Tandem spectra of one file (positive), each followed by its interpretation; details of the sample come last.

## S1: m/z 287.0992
over 70%: 287.0992 [C13H16N2NaO4+ precursor]
10 to 30%: 270.0727 [C13H13NNaO4+ (loss of NH3)] 123.0528 [C4H8N2NaO+ (loss of C9H8O3)]
up to 10%: 271.0764 269.0928 243.0853 242.0778 241.0941 169.0582 [C5H10N2NaO3+ (loss of C8H6O)] 159.0414 152.0317 [C5H7NNaO3+ (loss of C8H9NO)] 151.0477 [C5H8N2NaO2+ (loss of C8H8O2)] 124.0575 124.0384
Phenylacetylglutamine, C13H16N2O4, [M+Na]+, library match (level 2). SMILES C(CC(N)=O)C(NC(=O)Cc1ccccc1)C(=O)O. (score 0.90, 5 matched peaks). Eluted at 90 s.

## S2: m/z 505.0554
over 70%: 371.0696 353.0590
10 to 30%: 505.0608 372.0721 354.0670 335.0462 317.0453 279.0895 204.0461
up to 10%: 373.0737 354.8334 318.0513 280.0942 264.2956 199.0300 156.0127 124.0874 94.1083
Unknown. Eluted at 113 s.

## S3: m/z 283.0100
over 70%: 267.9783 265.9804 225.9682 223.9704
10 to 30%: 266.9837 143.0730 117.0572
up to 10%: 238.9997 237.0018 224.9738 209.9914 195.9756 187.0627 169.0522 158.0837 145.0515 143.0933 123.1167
Unknown. Eluted at 125 s.

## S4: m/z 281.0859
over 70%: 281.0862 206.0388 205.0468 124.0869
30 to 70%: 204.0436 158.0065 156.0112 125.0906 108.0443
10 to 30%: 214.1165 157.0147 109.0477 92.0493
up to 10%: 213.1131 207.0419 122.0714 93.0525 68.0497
No confident match or formula. Eluted at 116 s.

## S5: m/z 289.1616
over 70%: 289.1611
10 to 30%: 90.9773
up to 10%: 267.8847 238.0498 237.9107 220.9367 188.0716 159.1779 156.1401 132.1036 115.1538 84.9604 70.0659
Unknown. Eluted at 108 s.

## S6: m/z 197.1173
over 70%: 197.1172 [C11H17O3+ precursor] 179.1065 [C11H15O2+ (loss of H2O)]
30 to 70%: 135.1168 [C10H15+ (loss of CH2O3)] 107.0854 [C8H11+ (loss of C3H6O3)]
10 to 30%: 180.1100 161.0958 [C11H13O+ (loss of 2 H2O)] 133.1011 [C10H13+ (loss of CH2O2 + H2O)] 93.0698 [C7H9+ (loss of C4H8O3)]
up to 10%: 181.0857 174.9855 153.0908 151.1117 [C10H15O+ (loss of CH2O2)] 137.0961 [C9H13O+ (loss of C2H4O2)] 136.1201 125.0026 119.0855 [C9H11+ (loss of C2H6O3)] 105.0698 [C8H9+ (loss of C3H8O3)] 91.0541 [C7H7+ (loss of C4H10O3)]
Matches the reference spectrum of Loliolide. Formula C11H16O3, ion [M+H]+, structure CC1(C)CC(O)CC2(C)OC(=O)C=C12. Eluted at 144 s.

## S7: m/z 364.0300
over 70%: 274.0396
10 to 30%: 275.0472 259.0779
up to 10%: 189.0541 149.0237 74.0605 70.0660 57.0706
No confident match or formula. Eluted at 93 s.

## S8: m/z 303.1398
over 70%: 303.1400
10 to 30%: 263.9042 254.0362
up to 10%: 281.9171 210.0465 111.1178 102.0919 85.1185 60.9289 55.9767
No confident match or formula. Eluted at 80 s.

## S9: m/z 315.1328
over 70%: 102.0913 [C5H12NO+]
30 to 70%: 315.1324 [C17H19N2O4+ precursor]
10 to 30%: 297.1234 [C17H17N2O3+ (loss of H2O)] 269.1275 [C16H17N2O2+ (loss of CH2O2)] 123.1170 [C9H15+ (loss of C8H4N2O4)]
up to 10%: 298.1289 287.1419 282.1025 270.1353 250.9424 232.9297 201.0804 182.0448 145.8387 128.1082 115.0397 [C5H7O3+] 84.0816 81.0704 [C6H9+]
Formula only (level 4): ion C17H19N2O4+; adduct uncertain. Eluted at 124 s.

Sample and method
Sample origin: Homo sapiens
Mass spectrometer: Q Exactive
Preparation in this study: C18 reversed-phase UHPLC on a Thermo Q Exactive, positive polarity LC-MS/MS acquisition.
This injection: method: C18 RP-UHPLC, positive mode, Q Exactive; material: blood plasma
Title: ONR HumanStudy
Tags: Sleep
